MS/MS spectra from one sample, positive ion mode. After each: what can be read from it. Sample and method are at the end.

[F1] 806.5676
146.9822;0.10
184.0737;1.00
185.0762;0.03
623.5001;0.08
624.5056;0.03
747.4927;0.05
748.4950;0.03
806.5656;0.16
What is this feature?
C46H81NO8P+; most likely C46H80NO8P as [M+H]+. No structure assigned. Class: Glycerophospholipids. Estimated probability 0.92. It comes off at 8.1 min.
Peak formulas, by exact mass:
- m/z 184.0737 C5H15NO4P+
- m/z 623.5001 C34H72O7P+ (loss of C12H9NO)
- m/z 806.5656 C46H81NO8P+ (precursor)

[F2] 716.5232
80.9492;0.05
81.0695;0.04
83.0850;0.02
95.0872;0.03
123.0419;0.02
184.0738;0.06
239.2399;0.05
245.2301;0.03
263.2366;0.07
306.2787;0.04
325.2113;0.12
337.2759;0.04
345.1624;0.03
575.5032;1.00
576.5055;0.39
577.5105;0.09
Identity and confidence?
The ion is C39H75NO8P+. Class: Glycerophospholipids. Estimated probability 1.00. It comes off at 8.0 min.
Peak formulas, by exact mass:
- m/z 184.0738 C5H15NO4P+
- m/z 263.2366 C18H31O+
- m/z 575.5032 C37H67O4+ (loss of C2H8NO4P)

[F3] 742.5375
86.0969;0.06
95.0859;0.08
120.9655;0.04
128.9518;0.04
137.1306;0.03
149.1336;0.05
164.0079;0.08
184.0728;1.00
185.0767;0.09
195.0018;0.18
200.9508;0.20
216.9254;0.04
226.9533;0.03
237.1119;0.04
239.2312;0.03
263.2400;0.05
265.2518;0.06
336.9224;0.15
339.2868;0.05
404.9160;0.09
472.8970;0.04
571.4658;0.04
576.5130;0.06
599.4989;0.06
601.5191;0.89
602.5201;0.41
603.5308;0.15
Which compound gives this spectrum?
The ion is C41H77NO8P+. Class: Glycerophospholipids. Estimated probability 0.99. It comes off at 8.8 min.
Peak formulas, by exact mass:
- m/z 86.0969 C5H12N+
- m/z 95.0859 C7H11+
- m/z 149.1336 C11H17+
- m/z 184.0728 C5H15NO4P+
- m/z 237.1119 C13H17O4+
- m/z 601.5191 C39H69O4+ (loss of C2H8NO4P)

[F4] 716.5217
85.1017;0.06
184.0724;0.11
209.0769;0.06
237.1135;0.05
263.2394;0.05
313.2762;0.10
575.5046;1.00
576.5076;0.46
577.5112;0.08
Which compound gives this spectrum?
The ion is C39H75NO8P+. Class: Glycerophospholipids. Estimated probability 1.00. It comes off at 7.8 min.
Peak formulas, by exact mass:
- m/z 85.1017 C6H13+
- m/z 184.0724 C9H12O4+•
- m/z 237.1135 C13H17O4+
- m/z 575.5046 C37H67O4+ (loss of C2H8NO4P)

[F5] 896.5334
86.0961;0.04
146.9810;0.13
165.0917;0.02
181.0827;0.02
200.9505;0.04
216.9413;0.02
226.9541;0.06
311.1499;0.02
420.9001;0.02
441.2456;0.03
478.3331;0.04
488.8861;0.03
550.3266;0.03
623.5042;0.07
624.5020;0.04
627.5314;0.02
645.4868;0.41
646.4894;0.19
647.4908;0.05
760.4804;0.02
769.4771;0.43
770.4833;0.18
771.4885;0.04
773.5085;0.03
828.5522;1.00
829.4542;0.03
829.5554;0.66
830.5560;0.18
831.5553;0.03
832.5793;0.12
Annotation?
Unassigned. It comes off at 8.9 min.

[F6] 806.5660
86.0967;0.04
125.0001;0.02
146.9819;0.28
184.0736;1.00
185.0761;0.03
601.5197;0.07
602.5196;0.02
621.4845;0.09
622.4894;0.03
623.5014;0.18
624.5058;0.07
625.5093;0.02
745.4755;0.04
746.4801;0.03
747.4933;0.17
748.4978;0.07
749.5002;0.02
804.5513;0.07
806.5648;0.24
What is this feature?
C46H81NO8P+; most likely C46H80NO8P as [M+H]+. No structure assigned. Class: Glycerophospholipids. Estimated probability 0.92. It comes off at 8.7 min.
Peak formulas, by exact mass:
- m/z 184.0736 C5H15NO4P+
- m/z 601.5197 C39H69O4+
- m/z 621.4845 C34H70O7P+ (loss of C12H11NO)
- m/z 623.5014 C34H72O7P+ (loss of C12H9NO)
- m/z 806.5648 C46H81NO8P+ (precursor)

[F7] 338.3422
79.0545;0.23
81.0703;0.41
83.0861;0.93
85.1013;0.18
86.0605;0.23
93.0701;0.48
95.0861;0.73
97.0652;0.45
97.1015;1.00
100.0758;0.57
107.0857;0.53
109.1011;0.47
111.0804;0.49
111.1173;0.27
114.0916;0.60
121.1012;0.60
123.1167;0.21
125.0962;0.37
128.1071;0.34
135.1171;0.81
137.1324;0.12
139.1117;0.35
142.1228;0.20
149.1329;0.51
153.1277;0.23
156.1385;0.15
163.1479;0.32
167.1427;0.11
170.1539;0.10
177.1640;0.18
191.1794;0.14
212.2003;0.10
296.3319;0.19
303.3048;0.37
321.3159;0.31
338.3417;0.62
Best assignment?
The ion is C22H44NO+. Class: Fatty Acyls. Estimated probability 1.00. It comes off at 9.2 min.
Peak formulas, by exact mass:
- m/z 79.0545 C6H7+
- m/z 81.0703 C6H9+
- m/z 83.0861 C6H11+
- m/z 85.1013 C6H13+
- m/z 86.0605 C4H8NO+
- m/z 93.0701 C7H9+
- m/z 95.0861 C7H11+
- m/z 97.0652 C6H9O+
- m/z 97.1015 C7H13+
- m/z 100.0758 C5H10NO+
- m/z 107.0857 C8H11+
- m/z 109.1011 C8H13+
- m/z 111.0804 C7H11O+
- m/z 111.1173 C8H15+
- m/z 114.0916 C6H12NO+
- m/z 121.1012 C9H13+
- m/z 123.1167 C9H15+
- m/z 125.0962 C8H13O+
- m/z 128.1071 C7H14NO+
- m/z 135.1171 C10H15+
- m/z 137.1324 C10H17+
- m/z 139.1117 C9H15O+ (loss of C13H29N)
- m/z 142.1228 C8H16NO+ (loss of C14H28)
- m/z 149.1329 C11H17+ (loss of C11H27NO)
- m/z 153.1277 C10H17O+ (loss of C12H27N)
- m/z 156.1385 C9H18NO+ (loss of C13H26)
- m/z 163.1479 C12H19+ (loss of C10H25NO)
- m/z 167.1427 C11H19O+ (loss of C11H25N)
- m/z 170.1539 C10H20NO+ (loss of C12H24)
- m/z 177.1640 C13H21+ (loss of C9H23NO)
- m/z 212.2003 C13H26NO+ (loss of C9H18)
- m/z 296.3319 C20H42N+ (loss of C2H2O)
- m/z 303.3048 C22H39+ (loss of H2O + NH3)
- m/z 321.3159 C22H41O+ (loss of NH3)
- m/z 338.3417 C22H44NO+ (precursor)

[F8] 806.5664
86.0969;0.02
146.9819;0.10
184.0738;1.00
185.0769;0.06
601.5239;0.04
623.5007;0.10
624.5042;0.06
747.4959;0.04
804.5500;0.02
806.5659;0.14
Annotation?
C46H81NO8P+; most likely C46H80NO8P as [M+H]+. No structure assigned. Class: Glycerophospholipids. Estimated probability 0.92. It comes off at 7.7 min.
Peak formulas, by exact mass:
- m/z 184.0738 C5H15NO4P+
- m/z 623.5007 C34H72O7P+ (loss of C12H9NO)
- m/z 747.4959 C43H72O8P+ (loss of C3H9N)
- m/z 806.5659 C46H81NO8P+ (precursor)

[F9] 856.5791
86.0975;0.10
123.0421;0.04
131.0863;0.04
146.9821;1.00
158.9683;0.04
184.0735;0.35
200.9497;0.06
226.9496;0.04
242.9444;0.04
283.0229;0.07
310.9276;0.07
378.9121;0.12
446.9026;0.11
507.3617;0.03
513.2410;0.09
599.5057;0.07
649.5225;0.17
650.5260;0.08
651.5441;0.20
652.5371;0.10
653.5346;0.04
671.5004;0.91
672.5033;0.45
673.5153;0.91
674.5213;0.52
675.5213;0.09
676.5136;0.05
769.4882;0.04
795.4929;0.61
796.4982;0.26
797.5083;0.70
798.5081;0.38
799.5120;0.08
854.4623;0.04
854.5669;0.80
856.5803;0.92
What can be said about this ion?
Not annotated. It comes off at 9.1 min.

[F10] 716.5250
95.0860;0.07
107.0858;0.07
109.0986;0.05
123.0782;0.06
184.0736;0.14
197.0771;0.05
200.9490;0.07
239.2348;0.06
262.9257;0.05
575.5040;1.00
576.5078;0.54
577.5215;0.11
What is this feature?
The ion is C39H75NO8P+. Class: Glycerophospholipids. Estimated probability 1.00. It comes off at 7.8 min.
Peak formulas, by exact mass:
- m/z 95.0860 C7H11+
- m/z 107.0858 C8H11+
- m/z 184.0736 C5H15NO4P+
- m/z 575.5040 C37H67O4+ (loss of C2H8NO4P)
- m/z 577.5215 C37H69O4+ (loss of C2H6NO4P)

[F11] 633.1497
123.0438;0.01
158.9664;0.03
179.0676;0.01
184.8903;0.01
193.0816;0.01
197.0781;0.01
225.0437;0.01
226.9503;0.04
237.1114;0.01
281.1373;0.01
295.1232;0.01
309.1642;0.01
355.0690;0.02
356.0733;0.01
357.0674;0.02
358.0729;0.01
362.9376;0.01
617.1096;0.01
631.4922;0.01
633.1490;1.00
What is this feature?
No confident match or formula. It comes off at 9.0 min.

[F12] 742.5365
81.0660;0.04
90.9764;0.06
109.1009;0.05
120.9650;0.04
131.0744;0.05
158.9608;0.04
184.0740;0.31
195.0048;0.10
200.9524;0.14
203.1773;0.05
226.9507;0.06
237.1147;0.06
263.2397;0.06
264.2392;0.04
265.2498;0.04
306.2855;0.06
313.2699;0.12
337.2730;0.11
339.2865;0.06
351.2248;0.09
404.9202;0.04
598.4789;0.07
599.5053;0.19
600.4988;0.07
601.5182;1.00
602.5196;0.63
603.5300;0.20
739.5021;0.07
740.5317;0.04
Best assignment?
The ion is C41H77NO8P+. Class: Glycerophospholipids. Estimated probability 0.99. It comes off at 8.3 min.
Peak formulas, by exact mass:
- m/z 109.1009 C8H13+
- m/z 184.0740 C5H15NO4P+
- m/z 195.0048 C5H8O6P+
- m/z 599.5053 C39H67O4+ (loss of C2H10NO4P)
- m/z 600.4988 C38H66NO4+ (loss of C3H11O4P)
- m/z 601.5182 C39H69O4+ (loss of C2H8NO4P)

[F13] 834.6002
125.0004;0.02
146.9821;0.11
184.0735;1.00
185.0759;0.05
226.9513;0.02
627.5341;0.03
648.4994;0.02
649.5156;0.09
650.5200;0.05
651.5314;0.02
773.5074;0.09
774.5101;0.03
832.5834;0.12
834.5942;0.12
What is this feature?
[M+H]+ of PC 40:6, C48H84NO8P. Estimated probability 0.96. It comes off at 8.9 min.
Peak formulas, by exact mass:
- m/z 184.0735 C5H15NO4P+
- m/z 649.5156 C36H74O7P+ (loss of C12H11NO)
- m/z 834.5942 C48H85NO8P+ (precursor)

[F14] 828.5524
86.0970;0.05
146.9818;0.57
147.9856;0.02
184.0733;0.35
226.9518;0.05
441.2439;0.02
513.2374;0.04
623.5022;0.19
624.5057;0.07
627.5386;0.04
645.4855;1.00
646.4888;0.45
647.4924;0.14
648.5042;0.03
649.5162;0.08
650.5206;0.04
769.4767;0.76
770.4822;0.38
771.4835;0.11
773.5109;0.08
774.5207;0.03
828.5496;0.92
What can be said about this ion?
The ion is C46H80NNaO8P+. Class: Glycerophospholipids. Estimated probability 0.98. It comes off at 8.8 min.
Peak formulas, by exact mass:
- m/z 86.0970 C5H12N+
- m/z 146.9818 C2H5NaO4P+
- m/z 769.4767 C43H71NaO8P+ (loss of C3H9N)
- m/z 828.5496 C46H80NNaO8P+ (precursor)

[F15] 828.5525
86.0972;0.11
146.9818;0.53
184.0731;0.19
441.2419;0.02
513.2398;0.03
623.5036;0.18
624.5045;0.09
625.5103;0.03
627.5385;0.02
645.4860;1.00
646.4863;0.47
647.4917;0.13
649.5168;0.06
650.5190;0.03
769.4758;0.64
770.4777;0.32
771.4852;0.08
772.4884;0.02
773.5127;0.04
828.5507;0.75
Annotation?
The ion is C46H80NNaO8P+. Class: Glycerophospholipids. Estimated probability 0.98. It comes off at 8.8 min.
Peak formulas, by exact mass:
- m/z 86.0972 C5H12N+
- m/z 146.9818 C2H5NaO4P+
- m/z 828.5507 C46H80NNaO8P+ (precursor)

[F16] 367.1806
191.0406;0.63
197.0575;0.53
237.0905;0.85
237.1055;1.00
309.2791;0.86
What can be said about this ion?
Unknown. It comes off at 7.9 min.

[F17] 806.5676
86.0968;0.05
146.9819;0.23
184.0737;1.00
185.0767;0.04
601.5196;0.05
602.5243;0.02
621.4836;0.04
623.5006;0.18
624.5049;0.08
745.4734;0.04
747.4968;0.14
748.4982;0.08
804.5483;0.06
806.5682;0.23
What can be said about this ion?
C46H81NO8P+; most likely C46H80NO8P as [M+H]+. No structure assigned. Class: Glycerophospholipids. Estimated probability 0.92. It comes off at 8.6 min.
Peak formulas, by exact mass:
- m/z 86.0968 C5H12N+
- m/z 184.0737 C5H15NO4P+
- m/z 601.5196 C39H69O4+
- m/z 623.5006 C34H72O7P+ (loss of C12H9NO)
- m/z 747.4968 C43H72O8P+ (loss of C3H9N)
- m/z 806.5682 C46H81NO8P+ (precursor)

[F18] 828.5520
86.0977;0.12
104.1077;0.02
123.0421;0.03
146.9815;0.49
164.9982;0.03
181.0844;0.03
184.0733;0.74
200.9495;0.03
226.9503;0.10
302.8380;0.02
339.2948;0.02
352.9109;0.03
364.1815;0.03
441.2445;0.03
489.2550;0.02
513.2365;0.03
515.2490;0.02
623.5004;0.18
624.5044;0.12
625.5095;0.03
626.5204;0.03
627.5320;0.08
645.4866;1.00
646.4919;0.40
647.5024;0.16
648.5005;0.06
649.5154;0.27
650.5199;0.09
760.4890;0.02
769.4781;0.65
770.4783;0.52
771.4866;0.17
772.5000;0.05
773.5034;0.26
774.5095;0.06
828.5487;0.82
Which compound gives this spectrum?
The ion is C46H80NNaO8P+. Class: Glycerophospholipids. Estimated probability 0.98. It comes off at 8.8 min.
Peak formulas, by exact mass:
- m/z 146.9815 C2H5NaO4P+
- m/z 627.5320 C39H72NaO4+
- m/z 648.5005 C42H66NO4+ (loss of C4H14NaO4P)
- m/z 769.4781 C43H71NaO8P+ (loss of C3H9N)
- m/z 828.5487 C46H80NNaO8P+ (precursor)

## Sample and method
Sample origin: Mus musculus
Instrument: maXis
Preparation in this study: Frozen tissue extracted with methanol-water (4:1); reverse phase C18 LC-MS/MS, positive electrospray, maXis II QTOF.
Sample metadata: method: C18 reverse phase, ESI positive, maXis II; sex: male; material: liver; treatment: gavage of labeled Tyr-CA; medium: protein restricted; latitude and longitude as deposited: 32.88 N, 117.23 W; extract: methanol-water (4:1)
Title: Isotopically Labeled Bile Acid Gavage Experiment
